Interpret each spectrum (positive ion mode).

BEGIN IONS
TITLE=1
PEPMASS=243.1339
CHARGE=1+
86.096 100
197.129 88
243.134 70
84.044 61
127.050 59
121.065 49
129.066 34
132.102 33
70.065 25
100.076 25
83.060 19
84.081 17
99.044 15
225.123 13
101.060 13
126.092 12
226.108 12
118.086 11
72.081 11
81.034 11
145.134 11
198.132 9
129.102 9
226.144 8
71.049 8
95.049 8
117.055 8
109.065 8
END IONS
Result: Ion formula C11H19N2O4+; adduct and structure open. Elutes at 33 s.
Assigned peaks: 70.065 C4H8N+ (loss of C7H11NO4); 71.049 C4H7O+ (loss of C7H12N2O3); 72.081 C4H10N+ (loss of C7H9NO4); 81.034 C5H5O+ (loss of C6H14N2O3); 83.060 C4H7N2+ (loss of C7H12O4); 84.044 C4H6NO+ (loss of C7H13NO3); 84.081 C5H10N+ (loss of C6H9NO4); 86.096 C5H12N+ (loss of C6H7NO4); 95.049 C6H7O+ (loss of C5H12N2O3); 99.044 C5H7O2+ (loss of C6H12N2O2); 100.076 C5H10NO+ (loss of C6H9NO3); 101.060 C5H9O2+ (loss of C6H10N2O2); 109.065 C7H9O+ (loss of C4H10N2O3); 117.055 C5H9O3+ (loss of C6H10N2O); 118.086 C5H12NO2+ (loss of C6H7NO2); 121.065 C8H9O+ (loss of C3H10N2O3); 126.092 C7H12NO+ (loss of C4H7NO3); 127.050 C5H7N2O2+ (loss of C6H12O2); 129.066 C5H9N2O2+ (loss of C6H10O2); 129.102 C6H13N2O+ (loss of C5H6O3); 132.102 C6H14NO2+ (loss of C5H5NO2); 145.134 C7H17N2O+ (loss of C4H2O3); 197.129 C10H17N2O2+ (loss of CH2O2); 225.123 C11H17N2O3+ (loss of H2O); 226.108 C11H16NO4+ (loss of NH3); 243.134 C11H19N2O4+ (precursor)

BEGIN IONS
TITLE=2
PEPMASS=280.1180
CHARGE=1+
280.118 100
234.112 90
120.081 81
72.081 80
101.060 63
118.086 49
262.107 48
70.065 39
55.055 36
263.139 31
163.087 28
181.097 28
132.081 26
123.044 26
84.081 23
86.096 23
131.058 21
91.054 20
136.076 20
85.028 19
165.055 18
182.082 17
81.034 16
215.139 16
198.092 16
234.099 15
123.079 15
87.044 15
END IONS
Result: Ion formula C14H18NO5+; adduct and structure open. Elutes at 34 s.
Assigned peaks: 55.055 C4H7+; 70.065 C4H8N+; 72.081 C4H10N+; 81.034 C5H5O+ (loss of C9H13NO4); 84.081 C5H10N+ (loss of C9H8O5); 85.028 C4H5O2+ (loss of C10H13NO3); 86.096 C5H12N+ (loss of C9H6O5); 87.044 C4H7O2+ (loss of C10H11NO3); 91.054 C7H7+ (loss of C7H11NO5); 101.060 C5H9O2+ (loss of C9H9NO3); 118.086 C5H12NO2+ (loss of C9H6O3); 120.081 C8H10N+ (loss of C6H8O5); 123.044 C7H7O2+ (loss of C7H11NO3); 132.081 C9H10N+ (loss of C5H8O5); 136.076 C8H10NO+ (loss of C6H8O4); 165.055 C9H9O3+ (loss of C5H9NO2); 182.082 C9H12NO3+ (loss of C5H6O2); 198.092 C13H12NO+ (loss of CH6O4); 234.112 C13H16NO3+ (loss of CH2O2); 262.107 C14H16NO4+ (loss of H2O); 280.118 C14H18NO5+ (precursor)

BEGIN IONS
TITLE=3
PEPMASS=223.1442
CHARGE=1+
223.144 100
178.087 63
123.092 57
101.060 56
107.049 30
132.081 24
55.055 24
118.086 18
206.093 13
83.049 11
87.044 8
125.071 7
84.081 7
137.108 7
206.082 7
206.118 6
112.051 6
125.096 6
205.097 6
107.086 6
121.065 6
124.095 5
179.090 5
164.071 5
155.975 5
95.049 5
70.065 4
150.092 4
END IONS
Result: Best ion formula, uncertain: C12H19N2O2+. Elutes at 32 s.
Assigned peaks: 55.055 C4H7+ (loss of C8H12N2O2); 70.065 C4H8N+ (loss of C8H11NO2); 83.049 C5H7O+ (loss of C7H12N2O); 84.081 C5H10N+ (loss of C7H9NO2); 87.044 C4H7O2+ (loss of C8H12N2); 95.049 C6H7O+ (loss of C6H12N2O); 101.060 C5H9O2+ (loss of C7H10N2); 107.049 C7H7O+ (loss of C5H12N2O); 107.086 C8H11+ (loss of C4H8N2O2); 118.086 C5H12NO2+ (loss of C7H7N); 121.065 C8H9O+ (loss of C4H10N2O); 123.092 C7H11N2+ (loss of C5H8O2); 125.071 C6H9N2O+ (loss of C6H10O); 125.096 C8H13O+ (loss of C4H6N2O); 132.081 C9H10N+ (loss of C3H9NO2); 137.108 C8H13N2+ (loss of C4H6O2); 150.092 C9H12NO+ (loss of C3H7NO); 164.071 C9H10NO2+ (loss of C3H9N); 178.087 C10H12NO2+ (loss of C2H7N); 206.118 C12H16NO2+ (loss of NH3); 223.144 C12H19N2O2+ (precursor)

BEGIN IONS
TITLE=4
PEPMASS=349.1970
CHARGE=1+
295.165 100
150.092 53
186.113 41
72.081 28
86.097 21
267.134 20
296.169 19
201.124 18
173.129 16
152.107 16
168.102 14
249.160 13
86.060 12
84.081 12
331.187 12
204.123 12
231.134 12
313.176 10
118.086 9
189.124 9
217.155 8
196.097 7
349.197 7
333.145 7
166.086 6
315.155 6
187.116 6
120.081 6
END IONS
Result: C15H29N2O7+; most likely C15H28N2O7 as [M+H]+. No structure assigned. Elutes at 31 s.
Assigned peaks: 72.081 C4H10N+; 84.081 C5H10N+; 86.060 C4H8NO+; 86.097 C5H12N+; 118.086 C5H12NO2+; 120.081 C8H10N+; 150.092 C9H12NO+ (loss of C6H17NO6); 152.107 C9H14NO+ (loss of C6H15NO6); 166.086 C9H12NO2+ (loss of C6H17NO5); 168.102 C9H14NO2+ (loss of C6H15NO5); 173.129 C8H17N2O2+ (loss of C7H12O5); 186.113 C9H16NO3+ (loss of C6H13NO4); 189.124 C8H17N2O3+ (loss of C7H12O4); 201.124 C9H17N2O3+ (loss of C6H12O4); 204.123 C9H18NO4+ (loss of C6H11NO3); 217.155 C10H21N2O3+ (loss of C5H8O4); 231.134 C10H19N2O4+ (loss of C5H10O3); 249.160 C14H21N2O2+ (loss of CH8O5); 267.134 C13H19N2O4+ (loss of C2H10O3); 295.165 C15H23N2O4+ (loss of 3 H2O); 313.176 C15H25N2O5+ (loss of 2 H2O); 315.155 C14H23N2O6+ (loss of CH6O); 331.187 C15H27N2O6+ (loss of H2O); 349.197 C15H29N2O7+ (precursor)

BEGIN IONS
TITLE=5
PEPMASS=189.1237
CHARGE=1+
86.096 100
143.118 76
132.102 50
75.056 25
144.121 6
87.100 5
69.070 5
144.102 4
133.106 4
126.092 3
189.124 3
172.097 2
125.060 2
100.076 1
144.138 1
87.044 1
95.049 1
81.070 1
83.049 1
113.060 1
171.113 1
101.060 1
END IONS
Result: C8H17N2O3+; most likely C8H16N2O3 as [M+H]+. No structure assigned. Elutes at 32 s.
Ranked candidates for C8H16N2O3 [M+H]+: Gly-Ile, CCC(C)C(NC(=O)CN)C(=O)O, p=0.15; Gly-Leu, CC(C)CC(NC(=O)CN)C(=O)O, p=0.12; none of these, p=0.73
Assigned peaks: 69.070 C5H9+ (loss of C3H8N2O3); 75.056 C2H7N2O+ (loss of C6H10O2); 86.096 C5H12N+ (loss of C3H5NO3); 132.102 C6H14NO2+ (loss of C2H3NO); 143.118 C7H15N2O+ (loss of CH2O2); 189.124 C8H17N2O3+ (precursor)

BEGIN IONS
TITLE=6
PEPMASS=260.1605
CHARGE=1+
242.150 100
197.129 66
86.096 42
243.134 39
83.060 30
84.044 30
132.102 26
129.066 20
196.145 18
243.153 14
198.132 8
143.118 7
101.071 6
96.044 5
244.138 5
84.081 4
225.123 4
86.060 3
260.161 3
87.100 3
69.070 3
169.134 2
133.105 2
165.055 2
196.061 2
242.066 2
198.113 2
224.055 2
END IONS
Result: C11H22N3O4+; most likely C11H21N3O4 as [M+H]+. No structure assigned. Elutes at 31 s.
Ranked candidates for C11H21N3O4 [M+H]+: Gln-Ile, CCC(C)C(NC(=O)C(N)CCC(N)=O)C(=O)O, p=0.10; Gln-Leu, CC(C)CC(NC(=O)C(N)CCC(N)=O)C(=O)O, p=0.06; none of these, p=0.84
Assigned peaks: 83.060 C4H7N2+ (loss of C7H15NO4); 84.044 C4H6NO+ (loss of C7H16N2O3); 84.081 C5H10N+ (loss of C6H12N2O4); 86.096 C5H12N+ (loss of C6H10N2O4); 96.044 C5H6NO+ (loss of C6H16N2O3); 101.071 C4H9N2O+ (loss of C7H13NO3); 129.066 C5H9N2O2+ (loss of C6H13NO2); 132.102 C6H14NO2+ (loss of C5H8N2O2); 143.118 C7H15N2O+ (loss of C4H7NO3); 196.145 C10H18N3O+ (loss of CH2O2 + H2O); 197.129 C10H17N2O2+ (loss of CH5NO2); 225.123 C11H17N2O3+ (loss of H2O + NH3); 242.150 C11H20N3O3+ (loss of H2O); 243.134 C11H19N2O4+ (loss of NH3); 260.161 C11H22N3O4+ (precursor)

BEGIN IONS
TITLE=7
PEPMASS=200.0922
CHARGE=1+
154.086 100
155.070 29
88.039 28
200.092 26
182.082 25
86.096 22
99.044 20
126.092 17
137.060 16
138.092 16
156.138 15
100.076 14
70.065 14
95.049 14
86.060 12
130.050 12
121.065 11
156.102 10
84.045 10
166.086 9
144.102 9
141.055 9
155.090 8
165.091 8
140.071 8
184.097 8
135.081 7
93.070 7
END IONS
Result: Ion formula C9H14NO4+; adduct and structure open. Elutes at 33 s.
Assigned peaks: 70.065 C4H8N+ (loss of C5H6O4); 84.045 C4H6NO+ (loss of C5H8O3); 86.060 C4H8NO+ (loss of C5H6O3); 86.096 C5H12N+ (loss of C4H2O4); 88.039 C3H6NO2+ (loss of C6H8O2); 93.070 C7H9+ (loss of C2H5NO4); 95.049 C6H7O+ (loss of C3H7NO3); 99.044 C5H7O2+ (loss of C4H7NO2); 100.076 C5H10NO+ (loss of C4H4O3); 121.065 C8H9O+ (loss of CH5NO3); 126.092 C7H12NO+ (loss of C2H2O3); 130.050 C5H8NO3+ (loss of C4H6O); 137.060 C8H9O2+ (loss of CH5NO2); 138.092 C8H12NO+ (loss of CH2O3); 140.071 C7H10NO2+ (loss of C2H4O2); 141.055 C7H9O3+ (loss of C2H5NO); 144.102 C7H14NO2+ (loss of C2O2); 154.086 C8H12NO2+ (loss of CH2O2); 155.070 C8H11O3+ (loss of CH3NO); 156.102 C8H14NO2+ (loss of CO2); 182.082 C9H12NO3+ (loss of H2O); 200.092 C9H14NO4+ (precursor)

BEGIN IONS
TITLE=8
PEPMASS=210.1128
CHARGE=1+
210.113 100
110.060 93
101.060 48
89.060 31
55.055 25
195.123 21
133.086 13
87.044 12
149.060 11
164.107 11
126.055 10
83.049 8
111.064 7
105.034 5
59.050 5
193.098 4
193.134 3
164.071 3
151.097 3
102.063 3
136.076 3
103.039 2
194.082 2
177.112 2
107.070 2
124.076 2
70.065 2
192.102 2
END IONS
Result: Ion formula C11H16NO3+; adduct and structure open. Elutes at 31 s.
Assigned peaks: 55.055 C4H7+ (loss of C7H9NO3); 59.050 C3H7O+ (loss of C8H9NO2); 83.049 C5H7O+ (loss of C6H9NO2); 87.044 C4H7O2+ (loss of C7H9NO); 101.060 C5H9O2+ (loss of C6H7NO); 105.034 C7H5O+ (loss of C4H11NO2); 110.060 C6H8NO+ (loss of C5H8O2); 126.055 C6H8NO2+ (loss of C5H8O); 149.060 C9H9O2+ (loss of C2H7NO); 164.107 C10H14NO+ (loss of CH2O2); 210.113 C11H16NO3+ (precursor)

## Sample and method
Organism: Homo sapiens
Mass spectrometer: Q Exactive
Study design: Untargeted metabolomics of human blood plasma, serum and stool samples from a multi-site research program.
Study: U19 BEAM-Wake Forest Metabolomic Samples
